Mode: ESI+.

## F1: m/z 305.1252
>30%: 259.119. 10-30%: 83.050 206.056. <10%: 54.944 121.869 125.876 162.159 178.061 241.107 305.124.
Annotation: C14H17N4O4+; most likely C14H16N4O4 as [M+H]+. No structure assigned. RT = 1792 s.
Assigned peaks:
83.050 = C5H7O+
178.061 = C8H8N3O2+
206.056 = C9H8N3O3+ (C5H9NO lost)
259.119 = C13H15N4O2+ (CH2O2 lost)
305.124 = C14H17N4O4+ precursor
Candidates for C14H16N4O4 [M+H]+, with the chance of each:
Cc1nc2ccc(C(=O)NC(C(=O)O)C(C)C)nc2c(=O)[nH]1 (in silico): 0.10
other: 0.90

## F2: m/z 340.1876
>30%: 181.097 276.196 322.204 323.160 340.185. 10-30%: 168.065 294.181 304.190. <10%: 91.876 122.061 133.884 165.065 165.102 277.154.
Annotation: The ion is C16H26N3O5+. RT = 1802 s.
Assigned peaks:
122.061 = C7H8NO+
165.102 = C9H13N2O+
168.065 = C8H10NO3+
181.097 = C9H13N2O2+
294.181 = C15H24N3O3+ (CH2O2 lost)
323.160 = C16H23N2O5+ (NH3 lost)
340.185 = C16H26N3O5+ precursor

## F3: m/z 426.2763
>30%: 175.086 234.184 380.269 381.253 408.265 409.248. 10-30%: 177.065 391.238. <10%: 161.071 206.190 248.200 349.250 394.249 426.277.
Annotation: The ion is C25H36N3O3+. RT = 1808 s.
Assigned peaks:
161.071 = C9H9N2O+
175.086 = C10H11N2O+
177.065 = C9H9N2O2+
206.190 = C14H24N+
380.269 = C24H34N3O+ (CH2O2 lost)
381.253 = C24H33N2O2+ (CH3NO lost)
391.238 = C25H31N2O2+ (H2O + NH3 lost)
394.249 = C24H32N3O2+ (CH4O lost)
408.265 = C25H34N3O2+ (H2O lost)
409.248 = C25H33N2O3+ (NH3 lost)
426.277 = C25H36N3O3+ precursor

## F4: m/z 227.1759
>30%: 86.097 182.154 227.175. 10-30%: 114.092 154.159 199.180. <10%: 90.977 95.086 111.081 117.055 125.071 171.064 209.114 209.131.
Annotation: C12H23N2O2+; most likely C12H22N2O2 as [M+H]+. No structure assigned. RT = 1810 s.
Assigned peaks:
86.097 = C5H12N+
95.086 = C7H11+
111.081 = C7H11O+
114.092 = C6H12NO+
125.071 = C6H9N2O+
154.159 = C10H20N+ (C2H3NO2 lost)
182.154 = C11H20NO+ (CH3NO lost)
199.180 = C11H23N2O+ (CO lost)
227.175 = C12H23N2O2+ precursor
Candidates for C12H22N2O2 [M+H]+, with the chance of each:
Cyclo(L-leucyl-leucyl), CC(C)CC1NC(=O)C(CC(C)C)NC1=O: 0.16
Cyclo-(Leu-Ile), CCC(C)C1N=C(O)C(CC(C)C)N=C1O: 0.07
cyclo(L-isoleucyl-isoleucyl), CCC(C)C1NC(=O)C(C(C)CC)NC1=O: 0.03
other: 0.74

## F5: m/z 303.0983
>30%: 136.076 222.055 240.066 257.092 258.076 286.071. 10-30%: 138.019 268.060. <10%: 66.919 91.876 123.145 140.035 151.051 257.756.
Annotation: C15H15N2O5+; most likely C15H14N2O5 as [M+H]+. No structure assigned. RT = 1816 s.
Assigned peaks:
136.076 = C8H10NO+
138.019 = C6H4NO3+
140.035 = C6H6NO3+
151.051 = C7H7N2O2+
222.055 = C14H8NO2+ (CH7NO3 lost)
240.066 = C14H10NO3+ (CH5NO2 lost)
257.092 = C14H13N2O3+ (CH2O2 lost)
258.076 = C14H12NO4+ (CH3NO lost)
268.060 = C15H10NO4+ (H2O + NH3 lost)
286.071 = C15H12NO5+ (NH3 lost)

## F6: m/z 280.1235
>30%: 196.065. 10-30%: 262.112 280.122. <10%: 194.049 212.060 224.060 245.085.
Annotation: Tentative composition C12H18N5OS+. RT = 1834 s.
Assigned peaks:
194.049 = C7H8N5S+ (C5H10O lost)
196.065 = C7H10N5S+ (C5H8O lost)
212.060 = C7H10N5OS+ (C5H8 lost)
262.112 = C12H16N5S+ (H2O lost)
280.122 = C12H18N5OS+ precursor
Candidates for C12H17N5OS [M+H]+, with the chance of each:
CSc1nc(N(C)CC=C(C)CO)c2[nH]cnc2n1 (in silico): 0.17
other: 0.83

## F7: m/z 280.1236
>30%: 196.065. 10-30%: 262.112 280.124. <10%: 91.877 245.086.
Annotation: C12H18N5OS+; most likely C12H17N5OS as [M+H]+. No structure assigned. RT = 1866 s.
Assigned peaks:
196.065 = C7H10N5S+ (C5H8O lost)
245.086 = C12H13N4S+ (H2O + NH3 lost)
262.112 = C12H16N5S+ (H2O lost)
280.124 = C12H18N5OS+ precursor
Candidates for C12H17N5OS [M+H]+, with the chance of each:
CSc1nc(NCC=C(C)CO)c2c(ncn2C)n1: 0.19
CSc1nc(NCC=C(C)CO)c2ncn(C)c2n1 (in silico): 0.06
CSc1nc(N(C)CC=C(C)CO)c2[nH]cnc2n1 (in silico): 0.04
other: 0.71

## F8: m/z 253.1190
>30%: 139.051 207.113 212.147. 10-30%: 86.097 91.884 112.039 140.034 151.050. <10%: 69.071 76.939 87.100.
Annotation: C12H17N2O4+; most likely C12H16N2O4 as [M+H]+. No structure assigned. RT = 1883 s.
Assigned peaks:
69.071 = C5H9+
86.097 = C5H12N+
112.039 = C5H6NO2+
139.051 = C6H7N2O2+
140.034 = C6H6NO3+
151.050 = C7H7N2O2+
207.113 = C11H15N2O2+ (CH2O2 lost)
Candidates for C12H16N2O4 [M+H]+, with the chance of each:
CCC(C)C(NC(=O)c1ncccc1O)C(=O)O: 0.16
other: 0.84

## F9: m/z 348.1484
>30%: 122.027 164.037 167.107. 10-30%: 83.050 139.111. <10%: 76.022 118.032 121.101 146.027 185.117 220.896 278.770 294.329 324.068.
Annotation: C15H26NO6S+; most likely C15H25NO6S as [M+H]+. No structure assigned. Class: Carboxylic acids and derivatives. RT = 1884 s.
Assigned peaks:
76.022 = C2H6NS+
83.050 = C5H7O+
118.032 = C4H8NOS+
121.101 = C9H13+
122.027 = C3H8NO2S+
139.111 = C9H15O+
146.027 = C5H8NO2S+
164.037 = C5H10NO3S+
167.107 = C10H15O2+
185.117 = C10H17O3+

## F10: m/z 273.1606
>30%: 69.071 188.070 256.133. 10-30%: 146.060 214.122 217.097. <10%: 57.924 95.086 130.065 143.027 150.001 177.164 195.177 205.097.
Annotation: C16H21N2O2+; most likely C16H20N2O2 as [M+H]+. No structure assigned. RT = 1904 s.
Assigned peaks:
69.071 = C5H9+
95.086 = C7H11+
130.065 = C9H8N+
146.060 = C9H8NO+
177.164 = C13H21+ (C3N2O2 lost)
188.070 = C11H10NO2+ (C5H11N lost)
205.097 = C11H13N2O2+ (C5H8 lost)
214.122 = C14H16NO+ (C2H5NO lost)
217.097 = C12H13N2O2+ (C4H8 lost)
256.133 = C16H18NO2+ (NH3 lost)
Candidates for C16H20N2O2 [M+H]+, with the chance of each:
CC(C)=CCc1cccc2[nH]cc(CC(N)C(=O)O)c12: 0.20
R-n-dmat, C=CC(C)(C)n1cc(CC(N)C(=O)O)c2ccccc21: 0.12
2-amino-3-[1-(3-methylbut-2-enyl)indol-3-yl]propanoic acid, CC(C)=CCn1cc(CC(N)C(=O)O)c2ccccc21: 0.04
7-(3-methylbut-2-enyl)-tryptophan, CC(C)=CCc1cccc2c(CC(N)C(=O)O)c[nH]c12: 0.04
CC(C)=CCc1ccc2c(CC(N)C(=O)O)c[nH]c2c1: 0.04
other: 0.56

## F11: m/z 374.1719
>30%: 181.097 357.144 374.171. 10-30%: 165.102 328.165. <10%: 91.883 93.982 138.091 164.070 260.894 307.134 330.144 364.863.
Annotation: The ion is C19H24N3O5+. RT = 1925 s.
Assigned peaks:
138.091 = C8H12NO+
164.070 = C9H10NO2+
165.102 = C9H13N2O+
181.097 = C9H13N2O2+
328.165 = C18H22N3O3+ (CH2O2 lost)
357.144 = C19H21N2O5+ (NH3 lost)
374.171 = C19H24N3O5+ precursor

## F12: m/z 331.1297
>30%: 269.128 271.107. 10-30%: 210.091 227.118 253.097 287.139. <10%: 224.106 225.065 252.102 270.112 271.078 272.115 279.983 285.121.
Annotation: C17H19N2O5+; most likely C17H18N2O5 as [M+H]+. No structure assigned. RT = 1945 s.
Assigned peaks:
210.091 = C14H12NO+
227.118 = C14H15N2O+
252.102 = C16H14NO2+ (CH5NO3 lost)
253.097 = C15H13N2O2+ (C2H6O3 lost)
269.128 = C16H17N2O2+ (CH2O3 lost)
271.107 = C15H15N2O3+ (C2H4O2 lost)
287.139 = C16H19N2O3+ (CO2 lost)

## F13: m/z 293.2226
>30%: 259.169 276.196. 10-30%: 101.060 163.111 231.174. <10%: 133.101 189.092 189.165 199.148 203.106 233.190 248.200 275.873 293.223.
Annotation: The ion is C17H29N2O2+. RT = 1953 s.
Assigned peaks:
101.060 = C5H9O2+
133.101 = C10H13+
163.111 = C11H15O+
189.165 = C14H21+
199.148 = C15H19+ (C2H10N2O2 lost)
231.174 = C16H23O+ (CH6N2O lost)
233.190 = C16H25O+ (CH4N2O lost)
276.196 = C17H26NO2+ (NH3 lost)
293.223 = C17H29N2O2+ precursor

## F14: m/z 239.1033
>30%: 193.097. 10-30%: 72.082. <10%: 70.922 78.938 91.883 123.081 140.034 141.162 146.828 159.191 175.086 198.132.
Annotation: C11H15N2O4+; most likely C11H14N2O4 as [M+H]+. No structure assigned. Class: Carboxylic acids and derivatives. RT = 1954 s.
Assigned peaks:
72.082 = C4H10N+
123.081 = C8H11O+
140.034 = C6H6NO3+ (C5H9NO lost)
175.086 = C10H11N2O+ (CH2O2 + H2O lost)
193.097 = C10H13N2O2+ (CH2O2 lost)
Candidates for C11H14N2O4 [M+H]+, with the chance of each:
CC(C)C(NC(=O)c1cccc(=O)[nH]1)C(=O)O: 0.08
CC(C)C(NC(=O)c1ccc[nH]c1=O)C(=O)O: 0.05
other: 0.87

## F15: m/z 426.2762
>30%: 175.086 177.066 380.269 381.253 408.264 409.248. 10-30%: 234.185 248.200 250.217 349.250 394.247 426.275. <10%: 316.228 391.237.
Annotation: The ion is C25H36N3O3+. RT = 1964 s.
Assigned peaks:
175.086 = C10H11N2O+
177.066 = C9H9N2O2+
234.185 = C15H24NO+
250.217 = C16H28NO+
316.228 = C20H30NO2+
349.250 = C20H33N2O3+ (C5H3N lost)
380.269 = C24H34N3O+ (CH2O2 lost)
381.253 = C24H33N2O2+ (CH3NO lost)
391.237 = C25H31N2O2+ (H2O + NH3 lost)
408.264 = C25H34N3O2+ (H2O lost)
409.248 = C25H33N2O3+ (NH3 lost)
426.275 = C25H36N3O3+ precursor

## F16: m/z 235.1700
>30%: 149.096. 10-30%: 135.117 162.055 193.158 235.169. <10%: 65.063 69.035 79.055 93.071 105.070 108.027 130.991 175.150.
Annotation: The ion is C15H23O2+. RT = 1970 s.
Assigned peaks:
93.071 = C7H9+
105.070 = C8H9+
135.117 = C10H15+
149.096 = C10H13O+ (C5H10O lost)
193.158 = C13H21O+ (C2H2O lost)
235.169 = C15H23O2+ precursor

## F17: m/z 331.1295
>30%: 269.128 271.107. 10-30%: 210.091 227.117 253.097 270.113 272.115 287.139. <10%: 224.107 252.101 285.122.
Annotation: C17H19N2O5+; most likely C17H18N2O5 as [M+H]+. No structure assigned. RT = 1982 s.
Assigned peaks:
210.091 = C14H12NO+
224.107 = C15H14NO+
227.117 = C14H15N2O+
252.101 = C16H14NO2+ (CH5NO3 lost)
253.097 = C15H13N2O2+ (C2H6O3 lost)
269.128 = C16H17N2O2+ (CH2O3 lost)
270.113 = C16H16NO3+ (CH3NO2 lost)
271.107 = C15H15N2O3+ (C2H4O2 lost)
272.115 = C15H16N2O3+•
287.139 = C16H19N2O3+ (CO2 lost)

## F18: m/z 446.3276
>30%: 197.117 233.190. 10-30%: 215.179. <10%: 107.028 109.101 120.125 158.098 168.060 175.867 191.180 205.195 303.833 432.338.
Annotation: The ion is C27H44NO4+. RT = 1985 s.
Assigned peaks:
109.101 = C8H13+
191.180 = C14H23+
197.117 = C11H17O3+
205.195 = C15H25+
215.179 = C16H23+
233.190 = C16H25O+

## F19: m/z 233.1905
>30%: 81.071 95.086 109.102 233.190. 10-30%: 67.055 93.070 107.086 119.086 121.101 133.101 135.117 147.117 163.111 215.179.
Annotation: The ion is C16H25O+. RT = 2004 s.
Assigned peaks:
67.055 = C5H7+
81.071 = C6H9+
93.070 = C7H9+
95.086 = C7H11+
107.086 = C8H11+
109.102 = C8H13+
119.086 = C9H11+
121.101 = C9H13+
133.101 = C10H13+
135.117 = C10H15+ (C6H10O lost)
147.117 = C11H15+ (C5H10O lost)
163.111 = C11H15O+ (C5H10 lost)
215.179 = C16H23+ (H2O lost)
233.190 = C16H25O+ precursor

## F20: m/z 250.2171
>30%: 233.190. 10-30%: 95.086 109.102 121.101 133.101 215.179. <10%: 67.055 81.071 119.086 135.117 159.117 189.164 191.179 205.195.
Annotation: The ion is C16H28NO+. RT = 2009 s.
Assigned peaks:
67.055 = C5H7+
81.071 = C6H9+
95.086 = C7H11+
109.102 = C8H13+
119.086 = C9H11+
121.101 = C9H13+
133.101 = C10H13+
135.117 = C10H15+
189.164 = C14H21+ (C2H7NO lost)
191.179 = C14H23+ (C2H5NO lost)
205.195 = C15H25+ (CH3NO lost)
215.179 = C16H23+ (H2O + NH3 lost)
233.190 = C16H25O+ (NH3 lost)

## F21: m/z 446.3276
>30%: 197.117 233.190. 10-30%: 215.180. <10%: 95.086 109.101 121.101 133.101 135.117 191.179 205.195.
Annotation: The ion is C27H44NO4+. RT = 2010 s.
Assigned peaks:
109.101 = C8H13+
121.101 = C9H13+
191.179 = C14H23+
197.117 = C11H17O3+
205.195 = C15H25+
215.180 = C16H23+
233.190 = C16H25O+

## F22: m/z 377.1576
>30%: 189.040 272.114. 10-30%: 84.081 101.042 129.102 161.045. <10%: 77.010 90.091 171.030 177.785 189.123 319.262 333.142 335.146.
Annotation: C16H29N2O4S2+; most likely C16H28N2O4S2 as [M+H]+. No structure assigned. RT = 2033 s.
Assigned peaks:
84.081 = C5H10N+
90.091 = C4H12NO+
101.042 = C5H9S+
129.102 = C6H13N2O+
161.045 = C7H13S2+
171.030 = C8H11S2+
189.040 = C8H13OS2+
189.123 = C8H17N2O3+
272.114 = C13H22NOS2+
335.146 = C14H27N2O3S2+ (C2H2O lost)
Candidates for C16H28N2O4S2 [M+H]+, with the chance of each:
CC(=O)NC(CCCCNC(=O)CCCCC1CCSS1)C(=O)O (in silico): 0.22
other: 0.78

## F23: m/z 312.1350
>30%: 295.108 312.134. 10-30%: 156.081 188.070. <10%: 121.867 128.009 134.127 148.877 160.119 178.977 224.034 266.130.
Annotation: The ion is C17H18N3O3+. RT = 2063 s.
Assigned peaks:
128.009 = C3H2N3O3+
156.081 = C11H10N+
188.070 = C11H10NO2+
266.130 = C16H16N3O+ (CH2O2 lost)
295.108 = C17H15N2O3+ (NH3 lost)
312.134 = C17H18N3O3+ precursor

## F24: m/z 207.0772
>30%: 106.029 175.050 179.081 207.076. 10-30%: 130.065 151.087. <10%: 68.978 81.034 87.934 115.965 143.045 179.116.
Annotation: The ion is C10H11N2O3+. RT = 2129 s.
Assigned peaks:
81.034 = C5H5O+
106.029 = C6H4NO+
130.065 = C9H8N+ (CH3NO3 lost)
143.045 = C5H7N2O3+ (C5H4 lost)
151.087 = C8H11N2O+ (C2O2 lost)
175.050 = C9H7N2O2+ (CH4O lost)
179.081 = C9H11N2O2+ (CO lost)
207.076 = C10H11N2O3+ precursor

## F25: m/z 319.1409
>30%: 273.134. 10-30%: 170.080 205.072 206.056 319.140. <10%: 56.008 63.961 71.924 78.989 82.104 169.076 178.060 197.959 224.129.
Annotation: C15H19N4O4+; most likely C15H18N4O4 as [M+H]+. No structure assigned. Class: Carboxylic acids and derivatives. RT = 2145 s.
Assigned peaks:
169.076 = C11H9N2+
170.080 = C6H10N4O2+•
205.072 = C9H9N4O2+
206.056 = C9H8N3O3+
224.129 = C12H18NO3+ (C3HN3O lost)
273.134 = C14H17N4O2+ (CH2O2 lost)
319.140 = C15H19N4O4+ precursor

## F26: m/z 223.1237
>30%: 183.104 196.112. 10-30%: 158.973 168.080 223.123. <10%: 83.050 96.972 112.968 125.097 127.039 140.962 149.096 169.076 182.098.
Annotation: C15H15N2+; most likely C15H14N2 as [M+H]+. No structure assigned. RT = 2172 s.
Assigned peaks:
168.080 = C12H10N+ (C3H5N lost)
183.104 = C13H13N+•
196.112 = C14H14N+ (HCN lost)
223.123 = C15H15N2+ precursor

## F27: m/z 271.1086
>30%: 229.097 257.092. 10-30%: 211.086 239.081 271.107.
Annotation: C15H15N2O3+; most likely C15H14N2O3 as [M+H]+. No structure assigned. RT = 2197 s.
Assigned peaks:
211.086 = C13H11N2O+ (C2H4O2 lost)
229.097 = C13H13N2O2+ (C2H2O lost)
239.081 = C14H11N2O2+ (CH4O lost)
257.092 = C14H13N2O3+ (CH2 lost)
271.107 = C15H15N2O3+ precursor
Candidates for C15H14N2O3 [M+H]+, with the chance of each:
Sphecoline C, COC(=O)c1cc2c([nH]c3ccccc32)c(C(C)O)n1: 0.14
COC(=O)c1cc2c([nH]c3ccccc32)c(CCO)n1 (in silico): 0.04
other: 0.82

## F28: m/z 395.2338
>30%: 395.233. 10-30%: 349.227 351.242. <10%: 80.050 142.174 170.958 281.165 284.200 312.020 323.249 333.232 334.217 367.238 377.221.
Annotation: The ion is C24H31N2O3+. RT = 2215 s.
Assigned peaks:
80.050 = C5H6N+
323.249 = C22H31N2+ (C2O3 lost)
334.217 = C23H28NO+ (CH3NO2 lost)
349.227 = C23H29N2O+ (CH2O2 lost)
351.242 = C23H31N2O+ (CO2 lost)
367.238 = C23H31N2O2+ (CO lost)
395.233 = C24H31N2O3+ precursor

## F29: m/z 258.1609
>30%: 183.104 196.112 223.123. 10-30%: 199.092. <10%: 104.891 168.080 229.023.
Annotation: C15H20N3O+ fits the precursor and fragments; [M+H]+ of C15H19N3O. Structure not assigned. RT = 2226 s.
Assigned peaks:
183.104 = C13H13N+•
196.112 = C14H14N+ (CH6N2O lost)
223.123 = C15H15N2+ (H2O + NH3 lost)

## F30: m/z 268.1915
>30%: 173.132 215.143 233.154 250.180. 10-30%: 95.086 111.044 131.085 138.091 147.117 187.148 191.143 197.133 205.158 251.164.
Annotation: The ion is C15H26NO3+. RT = 2250 s.
Assigned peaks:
95.086 = C7H11+
111.044 = C6H7O2+
131.085 = C10H11+
138.091 = C8H12NO+
147.117 = C11H15+
173.132 = C13H17+ (C2H9NO3 lost)
187.148 = C14H19+ (CH7NO3 lost)
191.143 = C13H19O+ (C2H7NO2 lost)
197.133 = C15H17+ (H9NO3 lost)
205.158 = C14H21O+ (CH5NO2 lost)
215.143 = C15H19O+ (2 H2O + NH3 lost)
233.154 = C15H21O2+ (H2O + NH3 lost)
250.180 = C15H24NO2+ (H2O lost)
251.164 = C15H23O3+ (NH3 lost)

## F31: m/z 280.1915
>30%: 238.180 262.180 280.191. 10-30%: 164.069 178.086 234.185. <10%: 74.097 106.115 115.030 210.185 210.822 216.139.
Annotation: C16H26NO3+; most likely C16H25NO3 as [M+H]+. No structure assigned. RT = 2252 s.
Assigned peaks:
74.097 = C4H12N+
178.086 = C10H12NO2+
210.185 = C13H24NO+ (C3H2O2 lost)
216.139 = C14H18NO+ (C2H8O2 lost)
234.185 = C15H24NO+ (CH2O2 lost)
238.180 = C14H24NO2+ (C2H2O lost)
262.180 = C16H24NO2+ (H2O lost)
280.191 = C16H26NO3+ precursor

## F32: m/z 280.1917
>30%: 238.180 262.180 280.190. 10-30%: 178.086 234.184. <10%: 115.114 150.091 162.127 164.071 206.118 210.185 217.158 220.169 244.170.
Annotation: C16H26NO3+; most likely C16H25NO3 as [M+H]+. No structure assigned. RT = 2273 s.
Assigned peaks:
162.127 = C11H16N+
164.071 = C9H10NO2+
178.086 = C10H12NO2+
206.118 = C12H16NO2+ (C4H10O lost)
210.185 = C13H24NO+ (C3H2O2 lost)
238.180 = C14H24NO2+ (C2H2O lost)
244.170 = C16H22NO+ (2 H2O lost)
262.180 = C16H24NO2+ (H2O lost)
280.190 = C16H26NO3+ precursor

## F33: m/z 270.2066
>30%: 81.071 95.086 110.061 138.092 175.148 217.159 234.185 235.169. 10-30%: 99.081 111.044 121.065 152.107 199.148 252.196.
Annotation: C15H28NO3+; most likely C15H27NO3 as [M+H]+. No structure assigned. RT = 2289 s.
Assigned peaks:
81.071 = C6H9+
95.086 = C7H11+
99.081 = C6H11O+
110.061 = C6H8NO+
111.044 = C6H7O2+
121.065 = C8H9O+
138.092 = C8H12NO+
152.107 = C9H14NO+
175.148 = C13H19+ (C2H9NO3 lost)
199.148 = C15H19+ (H9NO3 lost)
217.159 = C15H21O+ (2 H2O + NH3 lost)
234.185 = C15H24NO+ (2 H2O lost)
235.169 = C15H23O2+ (H2O + NH3 lost)
252.196 = C15H26NO2+ (H2O lost)

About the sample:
Organism or sample type: Streptomyces coelicolor
Mass spectrometer: Diones UltiMate 3000
Preparation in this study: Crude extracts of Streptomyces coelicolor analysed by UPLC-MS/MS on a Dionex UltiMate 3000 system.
Project: Streptomyces data August 2019
Tags: Streptomyces
MassIVE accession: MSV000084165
